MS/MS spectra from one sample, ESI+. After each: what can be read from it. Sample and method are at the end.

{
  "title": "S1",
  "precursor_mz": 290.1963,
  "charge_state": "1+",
  "msms": [[81.0337, 8, "C5H5O+"], [81.0701, 9, "C6H9+"], [95.0857, 10, "C7H11+"], [97.0649, 3], [107.0858, 11, "C8H11+"], [109.1017, 3], [125.0601, 100, "C7H9O2+"], [126.0633, 8], [133.1016, 4, "C10H13+"], [143.0709, 4, "C7H11O3+"], [147.1171, 3], [149.1328, 3], [163.1483, 18, "C12H19+"], [166.0865, 9], [169.0864, 3], [173.1330, 11, "C13H17+"], [191.1436, 25, "C13H19O+"], [192.1469, 7], [195.1385, 4], [209.1541, 27, "C13H21O2+"], [210.1574, 5], [219.1380, 13, "C14H19O2+"], [237.1488, 65, "C14H21O3+"], [238.1522, 12], [255.1592, 24, "C14H23O4+"], [256.1629, 4], [274.1420, 4], [274.2175, 6]]
}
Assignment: Likely formula C14H24O5 ([M+NH4]+, ion C14H28NO5+). Estimated probability 0.99. tR 3.5 min.

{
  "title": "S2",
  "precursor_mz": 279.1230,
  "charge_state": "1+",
  "msms": [[81.0702, 2], [105.0700, 14, "C8H9+"], [113.0600, 14, "C6H9O2+"], [131.0495, 13, "C9H7O+"], [149.0236, 10, "C8H5O3+"], [149.0600, 100, "C9H9O2+"], [150.0633, 13], [204.0445, 2], [234.1493, 3], [261.1125, 19, "C15H17O4+"], [262.1157, 4], [279.1229, 57, "C15H19O5+ (precursor)"]]
}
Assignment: Composition C15H19O5+; not identified further. Estimated probability 1.00. tR 3.5 min.

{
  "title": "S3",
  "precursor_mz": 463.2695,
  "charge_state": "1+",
  "msms": [[59.0496, 21, "C3H7O+"], [71.0495, 30, "C4H7O+"], [83.0857, 16, "C6H11+"], [85.0650, 66, "C5H9O+"], [86.0966, 21], [95.0857, 15, "C7H11+"], [99.0442, 100, "C5H7O2+"], [107.0857, 22, "C8H11+"], [109.1014, 15, "C8H13+"], [111.0806, 21, "C7H11O+"], [119.0859, 17, "C9H11+"], [121.1015, 20, "C9H13+"], [131.0860, 18, "C10H11+"], [133.1016, 24, "C10H13+"], [135.0808, 16, "C9H11O+"], [135.1172, 16, "C10H15+"], [139.0759, 29, "C8H11O2+"], [145.1014, 17, "C11H13+"], [147.1172, 17, "C11H15+"], [157.1013, 21, "C12H13+"], [159.1169, 17, "C12H15+"], [171.1170, 16, "C13H15+"], [173.0965, 20, "C12H13O+"], [183.1173, 16, "C14H15+"], [185.1329, 20, "C14H17+"], [193.1228, 17, "C12H17O2+"], [427.2480, 40, "C26H35O5+"], [463.2680, 21, "C26H39O7+ (precursor)"]]
}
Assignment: The ion is best explained as C26H39O7+. tR 3.6 min.

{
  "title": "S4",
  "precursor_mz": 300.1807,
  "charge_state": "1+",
  "msms": [[69.0339, 10, "C4H5O+"], [89.0598, 15, "C4H9O2+"], [95.0856, 11, "C7H11+"], [105.0701, 19, "C8H9+"], [107.0857, 57, "C8H11+"], [109.1014, 12, "C8H13+"], [131.0859, 11, "C10H11+"], [139.0758, 100, "C8H11O2+"], [145.1016, 16, "C11H13+"], [147.1171, 23, "C11H15+"], [173.1328, 11, "C13H17+"], [183.1171, 26, "C14H15+"], [185.1330, 11, "C14H17+"], [191.1072, 16, "C12H15O2+"], [191.1435, 32, "C13H19O+"], [201.1279, 64, "C14H17O+"], [202.1312, 10], [203.1437, 24, "C14H19O+"], [219.1381, 79, "C14H19O2+"], [220.1415, 11], [221.1539, 44, "C14H21O2+"], [229.1222, 15, "C15H17O2+"], [237.1487, 18, "C14H21O3+"], [247.1330, 75, "C15H19O3+"], [248.1365, 13], [265.1435, 56, "C15H21O4+"], [266.1473, 11], [267.1589, 31]]
}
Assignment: Composition C15H26NO5+; not identified further. Estimated probability 1.00. tR 3.6 min.

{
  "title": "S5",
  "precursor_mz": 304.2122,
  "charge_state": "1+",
  "msms": [[69.0702, 14, "C5H9+"], [81.0701, 13, "C6H9+"], [85.0649, 9, "C5H9O+"], [90.9768, 57], [91.8891, 15], [95.0854, 29, "C7H11+"], [97.0650, 12, "C6H9O+"], [105.0700, 8, "C8H9+"], [109.0649, 9, "C7H9O+"], [109.1013, 21, "C8H13+"], [111.1169, 10, "C8H15+"], [120.0811, 9], [121.1014, 17, "C9H13+"], [125.0600, 100, "C7H9O2+"], [126.0635, 8], [145.1018, 8, "C11H13+"], [175.0757, 11], [180.1021, 36], [187.1487, 27, "C14H19+"], [188.1519, 9], [205.1589, 27, "C14H21O+"], [223.1694, 54, "C14H23O2+"], [224.1724, 13], [233.1538, 17, "C15H21O2+"], [251.1641, 67, "C15H23O3+"], [252.1676, 8], [269.1174, 14], [269.1748, 21, "C15H25O4+"]]
}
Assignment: Likely formula C15H26O5 ([M+NH4]+, ion C15H30NO5+). Estimated probability 0.95. tR 3.8 min.
Possible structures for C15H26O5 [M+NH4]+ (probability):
7-oxopentadecanedioic acid, O=C(O)CCCCCCCC(=O)CCCCCC(=O)O: 11%
other: 89%

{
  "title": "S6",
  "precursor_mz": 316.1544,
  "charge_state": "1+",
  "msms": [[105.0700, 2, "C8H9+"], [107.0493, 67, "C7H7O+ (piece *Cc1cccc(O)c1)"], [108.0525, 5], [133.0651, 100, "C9H9O+"], [134.0685, 10], [145.0651, 8, "C10H9O+"], [149.0599, 10, "C9H9O2+"], [159.0805, 4, "C11H11O+"], [235.1121, 4, "C17H15O+"], [245.0963, 6, "C18H13O+"], [253.1222, 2, "C17H17O2+"], [263.1067, 28, "C18H15O2+"], [264.1103, 4], [281.1173, 40, "C18H17O3+"], [282.1207, 9], [299.1277, 29, "C18H19O4+"], [300.1310, 7]]
}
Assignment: Neutral formula C18H18O4 ([M+NH4]+); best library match Enterolactone, SMILES O=C1OCC(Cc2cccc(O)c2)C1Cc1cccc(O)c1. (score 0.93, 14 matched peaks). tR 3.8 min.

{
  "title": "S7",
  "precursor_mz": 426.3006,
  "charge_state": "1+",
  "msms": [[58.0656, 5, "C3H8N+"], [66.9450, 2], [71.0494, 2, "C4H7O+"], [81.0700, 2, "C6H9+"], [91.8894, 3], [95.0856, 3, "C7H11+"], [99.8675, 2], [103.0390, 2, "C4H7O3+"], [119.0858, 2, "C9H11+"], [128.8965, 2], [177.0552, 4, "C10H9O3+"], [378.1619, 2], [381.7488, 2], [408.2895, 6, "C27H38NO2+"], [426.3004, 100, "C27H40NO3+ (precursor)"]]
}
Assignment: Composition C27H40NO3+; not identified further. Estimated probability 0.96. tR 3.9 min.

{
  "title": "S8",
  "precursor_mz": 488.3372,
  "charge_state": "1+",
  "msms": [[70.0655, 24, "C4H8N+"], [95.0857, 6, "C7H11+"], [100.0758, 12, "C5H10NO+"], [121.0651, 14, "C8H9O+"], [123.0242, 37], [135.0809, 6, "C9H11O+"], [147.0809, 6, "C10H11O+"], [149.1326, 5, "C11H17+"], [156.1021, 7, "C8H14NO2+"], [161.0963, 9, "C11H13O+"], [161.1326, 32, "C12H17+"], [165.0912, 8, "C10H13O2+"], [179.1071, 6, "C11H15O2+"], [255.2110, 7, "C19H27+"], [271.2057, 62, "C19H27O+"], [272.2084, 15], [273.2211, 8, "C19H29O+"], [311.1082, 12], [381.2791, 28, "C26H37O2+"], [382.2818, 10], [410.3054, 29, "C27H40NO2+"], [411.3084, 7], [412.3209, 7, "C27H42NO2+"], [428.3162, 100, "C27H42NO3+"], [429.3196, 39], [430.3304, 12], [470.3264, 7, "C29H44NO4+"], [488.3369, 53, "C29H46NO5+ (precursor)"]]
}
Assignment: Likely formula C29H45NO5 ([M+H]+, ion C29H46NO5+). Estimated probability 0.93. tR 3.9 min.

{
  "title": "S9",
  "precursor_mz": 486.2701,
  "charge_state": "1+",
  "msms": [[81.0700, 7, "C6H9+"], [93.0701, 10, "C7H9+"], [95.0854, 8, "C7H11+"], [99.0442, 8, "C5H7O2+"], [105.0699, 12, "C8H9+"], [107.0857, 16, "C8H11+"], [109.0650, 9, "C7H9O+"], [109.1014, 28, "C8H13+"], [121.1016, 10, "C9H13+"], [133.1015, 14, "C10H13+"], [137.0965, 64, "C9H13O+"], [145.1015, 15, "C11H13+"], [147.0808, 16, "C10H11O+"], [161.0961, 100, "C11H13O+"], [161.1323, 10, "C12H17+"], [162.0996, 15], [163.1118, 26, "C11H15O+"], [164.1151, 8], [165.0913, 87, "C10H13O2+"], [189.0915, 29, "C12H13O2+"], [191.1067, 8, "C12H15O2+"], [207.1018, 49, "C12H15O3+"], [208.1057, 10], [227.1280, 14, "C12H19O4+"], [367.9262, 8], [369.9878, 8], [385.9571, 8], [428.3168, 11]]
}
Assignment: Likely formula C24H36O9 ([M+NH4]+, ion C24H40NO9+). Estimated probability 0.91. tR 4.0 min.

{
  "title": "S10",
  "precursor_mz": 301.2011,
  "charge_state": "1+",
  "msms": [[67.0546, 41, "C5H7+"], [81.0701, 87, "C6H9+"], [83.0857, 18, "C6H11+"], [95.0856, 90, "C7H11+"], [107.0857, 17, "C8H11+"], [109.1014, 83, "C8H13+"], [119.0858, 28, "C9H11+"], [121.1014, 39, "C9H13+"], [123.0807, 15, "C8H11O+"], [123.1170, 29, "C9H15+"], [131.0858, 13, "C10H11+"], [133.1015, 21, "C10H13+"], [135.1172, 32, "C10H15+"], [137.0965, 27, "C9H13O+"], [139.0758, 28], [145.1017, 18, "C11H13+"], [153.0913, 16], [155.1068, 11, "C9H15O2+"], [163.1119, 13, "C11H15O+"], [201.1643, 91, "C15H21+"], [202.1676, 20], [219.1745, 79, "C15H23O+"], [220.1779, 14], [237.1850, 100, "C15H25O2+"], [238.1886, 17], [247.1690, 12, "C16H23O2+"], [265.1797, 27, "C16H25O3+"], [283.1906, 14, "C16H27O4+"]]
}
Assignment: Level 3: related to the [M+H]+ ion of a known compound, O=C(O)CCCCCCCCCCC(=O)CCCCC(=O)O, with -CH2 (-14.0157 Da). So [M+H]+ of C16H28O5. The formula is firmer than the structure. tR 4.0 min.

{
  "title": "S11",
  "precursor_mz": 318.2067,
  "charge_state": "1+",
  "msms": [[55.0548, 6, "C4H7+"], [60.0449, 7, "C2H6NO+"], [71.0495, 5, "C4H7O+"], [88.0758, 5, "C4H10NO+"], [95.0856, 6, "C7H11+"], [97.0648, 10, "C6H9O+"], [99.0441, 6, "C5H7O2+"], [101.0598, 11, "C5H9O2+"], [102.0914, 6, "C5H12NO+"], [107.0493, 100, "C7H7O+"], [108.0526, 8], [133.0652, 11, "C9H9O+"], [135.1171, 5, "C10H15+"], [137.0965, 5, "C9H13O+"], [147.0808, 12, "C10H11O+"], [152.0742, 8], [189.1276, 16, "C13H17O+"], [194.1181, 16, "C11H16NO2+"], [237.1854, 5, "C15H25O2+"], [238.2169, 6], [256.2272, 30], [256.2637, 38], [257.2666, 5], [277.1412, 18], [278.1448, 6], [283.1695, 48, "C19H23O2+"], [284.1731, 7], [302.2154, 9]]
}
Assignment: Composition C19H28NO3+; not identified further. Estimated probability 0.97. tR 4.2 min.

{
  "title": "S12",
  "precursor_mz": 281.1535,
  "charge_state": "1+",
  "msms": [[107.0493, 20, "C7H7O+"], [121.0651, 2], [133.0651, 100, "C9H9O+"], [134.0685, 11], [146.0604, 2], [147.0807, 38, "C10H11O+"], [148.0841, 3], [149.0964, 6, "C10H13O+"], [161.0962, 10, "C11H13O+"], [173.0965, 6, "C12H13O+"], [187.1121, 15, "C13H15O+"], [189.1153, 2], [225.1024, 11], [238.1102, 4], [239.1181, 5], [281.1534, 13, "C19H21O2+ (precursor)"]]
}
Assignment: Composition C19H21O2+; not identified further. Estimated probability 1.00. tR 4.4 min.

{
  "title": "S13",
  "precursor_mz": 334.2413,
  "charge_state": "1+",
  "msms": [[60.0449, 26, "C2H6NO+"], [70.0655, 5, "C4H8N+"], [71.0495, 2], [88.0758, 4], [135.0478, 5, "C5H11O2S+"], [152.0742, 19, "C5H14NO2S+"], [200.2014, 4], [252.2323, 27, "C16H30NO+"], [253.2358, 5], [270.2430, 100, "C16H32NO2+"], [271.2464, 18], [316.2307, 13, "C17H34NO2S+"], [317.2339, 3], [334.2414, 8, "C17H36NO3S+ (precursor)"]]
}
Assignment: Likely formula C17H35NO3S ([M+H]+, ion C17H36NO3S+). Estimated probability 0.95. tR 4.5 min.
Possible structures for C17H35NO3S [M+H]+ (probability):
CCCCCCCCCCCC(=O)NC(CO)CCS(C)=O (in silico): 19%
other: 81%

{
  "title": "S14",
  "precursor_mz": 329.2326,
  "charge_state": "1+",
  "msms": [[67.0546, 43, "C5H7+"], [69.0702, 20, "C5H9+"], [79.0545, 24, "C6H7+"], [81.0701, 62, "C6H9+"], [83.0857, 22, "C6H11+"], [85.1013, 22, "C6H13+"], [93.0699, 32, "C7H9+"], [95.0856, 68, "C7H11+"], [97.1013, 28, "C7H13+"], [107.0858, 24, "C8H11+"], [109.1014, 41, "C8H13+"], [113.0962, 26, "C7H13O+"], [119.0859, 19, "C9H11+"], [121.1015, 42, "C9H13+"], [123.1169, 29, "C9H15+"], [131.0859, 21, "C10H11+"], [133.1016, 33, "C10H13+"], [135.1172, 27, "C10H15+"], [139.1123, 25, "C9H15O+"], [147.1171, 35, "C11H15+"], [167.1069, 22, "C10H15O2+"], [265.2158, 34, "C17H29O2+"], [275.2007, 67, "C18H27O2+"], [276.2036, 18], [277.2169, 61], [293.2113, 100, "C18H29O3+"], [294.2147, 34], [295.2270, 44]]
}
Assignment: Composition C18H33O5+; not identified further. Likely class: Fatty Acyls. Estimated probability 1.00. tR 4.5 min.

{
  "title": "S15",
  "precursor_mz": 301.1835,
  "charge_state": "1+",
  "msms": [[55.0548, 33, "C4H7+"], [57.0704, 30, "C4H9+"], [67.0546, 41, "C5H7+"], [69.0702, 46, "C5H9+"], [79.0544, 40, "C6H7+"], [81.0701, 68, "C6H9+"], [91.0543, 39, "C7H7+"], [93.0700, 52, "C7H9+"], [95.0856, 49, "C7H11+"], [105.0701, 53, "C8H9+"], [107.0857, 35, "C8H11+"], [119.0858, 54, "C9H11+"], [121.1013, 30, "C9H13+"], [133.1015, 34, "C10H13+"], [137.0423, 79, "C8H9S+"], [147.0808, 41, "C10H11O+"], [153.0737, 38, "C9H13S+"], [155.0528, 36, "C8H11OS+"], [155.0892, 47, "C9H15S+"], [163.0577, 35, "C10H11S+"], [169.1048, 100, "C10H17S+"], [181.0685, 66], [199.0794, 63, "C10H15O2S+"], [221.1358, 34], [249.1851, 28, "C16H25O2+"], [265.1620, 29, "C16H25OS+"], [283.1727, 93, "C16H27O2S+"], [301.1833, 66, "C16H29O3S+ (precursor)"]]
}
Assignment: Formula only (level 4): ion C16H29O3S+; adduct uncertain. tR 4.5 min.

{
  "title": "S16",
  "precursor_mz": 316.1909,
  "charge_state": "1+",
  "msms": [[60.0448, 4], [81.0700, 6, "C6H9+"], [83.0857, 3], [90.9766, 2], [95.0857, 4, "C7H11+"], [97.0649, 4], [97.1013, 4, "C7H13+"], [107.0493, 69, "C7H7O+"], [108.0527, 7], [109.1014, 4], [113.0598, 3], [121.0651, 6, "C8H9O+"], [133.0651, 100, "C9H9O+"], [133.1015, 3], [134.0687, 8], [145.0652, 8, "C10H9O+"], [147.0807, 54, "C10H11O+"], [148.0843, 4], [161.0961, 19, "C11H13O+"], [173.0963, 23, "C12H13O+"], [179.0705, 5, "C10H11O3+"], [187.1121, 39, "C13H15O+"], [188.1155, 8], [205.1230, 3], [281.1537, 76, "C19H21O2+"], [282.1567, 19], [299.1642, 19, "C19H23O3+"], [300.1677, 5]]
}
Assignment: Composition C19H26NO3+; not identified further. Estimated probability 1.00. tR 4.6 min.

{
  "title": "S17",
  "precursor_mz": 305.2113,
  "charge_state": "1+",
  "msms": [[69.0702, 3, "C5H9+"], [73.0651, 7], [81.0701, 4, "C6H9+"], [90.9768, 24], [95.0856, 6, "C7H11+"], [105.0699, 2, "C8H9+"], [107.0855, 3, "C8H11+"], [109.1014, 6, "C8H13+"], [111.1171, 2], [113.0599, 4], [115.0756, 2], [121.1015, 4, "C9H13+"], [123.1172, 7, "C9H15+"], [147.1174, 2, "C11H15+"], [149.0964, 100, "C10H13O+"], [150.0996, 12], [151.1120, 3, "C10H15O+"], [169.0865, 2], [180.1022, 2], [236.9072, 2]]
}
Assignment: Level 3: related to the [M+H]+ ion of 5'-Carboxy-alpha-chromanol, Cc1c(C)c2c(c(C)c1O)CCC(C)(CCCC(C)C(=O)O)O2, with -O (-15.9949 Da). Likely C19H28O3, observed as [M+H]+. Likely change: one oxygen fewer (a deoxy form). The link is tentative. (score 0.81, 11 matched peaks). tR 4.6 min.

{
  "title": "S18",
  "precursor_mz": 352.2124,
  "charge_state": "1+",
  "msms": [[69.0702, 4], [80.9481, 4], [81.0701, 3], [87.9642, 2], [90.9768, 4], [91.8890, 2], [93.0585, 2], [95.0856, 4, "C7H11+"], [121.1015, 5, "C9H13+"], [123.0807, 3], [133.0649, 2], [135.0809, 4], [148.0837, 2], [151.1120, 2], [179.0707, 24, "C10H11O3+"], [193.8631, 2], [219.1019, 10, "C13H15O3+"], [272.0090, 3], [299.1643, 4], [317.1750, 100, "C19H25O4+"], [318.1783, 26], [335.1841, 2], [336.1884, 3]]
}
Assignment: Likely formula C19H26O5 ([M+NH4]+, ion C19H30NO5+). Estimated probability 0.96. tR 4.6 min.

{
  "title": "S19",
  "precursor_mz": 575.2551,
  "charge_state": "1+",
  "msms": [[79.0545, 7, "C6H7+"], [83.0494, 2], [91.0543, 7, "C7H7+"], [106.0653, 2], [107.0493, 5, "C7H7O+"], [109.0450, 17, "C7H6F+"], [254.0978, 4], [266.0979, 7], [280.0775, 4], [280.1500, 5, "C19H19FN+"], [292.0770, 17], [293.0804, 3], [294.1289, 30], [295.1325, 5], [296.1447, 14], [297.1478, 3], [306.1289, 10], [307.1330, 2], [308.1447, 100], [309.1479, 22], [402.1865, 3], [420.1976, 2], [422.1393, 5, "C24H21FNO5+"], [436.1923, 11], [437.1967, 3], [438.2078, 29], [439.2116, 9], [557.2441, 4]]
}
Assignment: Likely formula C33H35FN2O6 ([M+H]+, ion C33H36FN2O6+). Estimated probability 0.97. tR 4.8 min.
Possible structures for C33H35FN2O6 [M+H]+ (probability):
CC(C)C1(C(=O)Nc2ccccc2)C(=O)N(CCC(O)CC(O)CC(=O)O)C(c2ccc(F)cc2)=C1c1ccccc1: 30%
CC(C)c1c(C(=O)Nc2ccccc2)c(-c2ccccc2O)c(-c2ccc(F)cc2)n1CCC(O)CC(O)CC(=O)O (in silico): 3%
other: 67%

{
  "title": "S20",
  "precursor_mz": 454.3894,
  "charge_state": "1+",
  "msms": [[58.0656, 20], [81.0700, 26, "C6H9+"], [91.8893, 7], [93.0699, 7, "C7H9+"], [95.0857, 20, "C7H11+"], [105.0702, 6, "C8H9+"], [107.0857, 14, "C8H11+"], [109.1013, 24, "C8H13+"], [121.1015, 13, "C9H13+"], [123.1169, 11, "C9H15+"], [133.1013, 10, "C10H13+"], [135.1172, 17, "C10H15+"], [147.1173, 9, "C11H15+"], [149.1328, 14, "C11H17+"], [159.1168, 7, "C12H15+"], [161.1326, 9, "C12H17+"], [163.1485, 10, "C12H19+"], [175.1485, 9, "C13H19+"], [177.1642, 6, "C13H21+"], [189.1646, 10, "C14H21+"], [215.1793, 11, "C16H23+"], [217.1945, 6, "C16H25+"], [241.1953, 6, "C18H25+"], [255.2110, 16], [365.3200, 24, "C27H41+"], [383.3310, 100, "C27H43O+"], [384.3342, 28], [401.3413, 18, "C27H45O2+"]]
}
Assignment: Composition C27H52NO4+; not identified further. Estimated probability 1.00. tR 5.0 min.
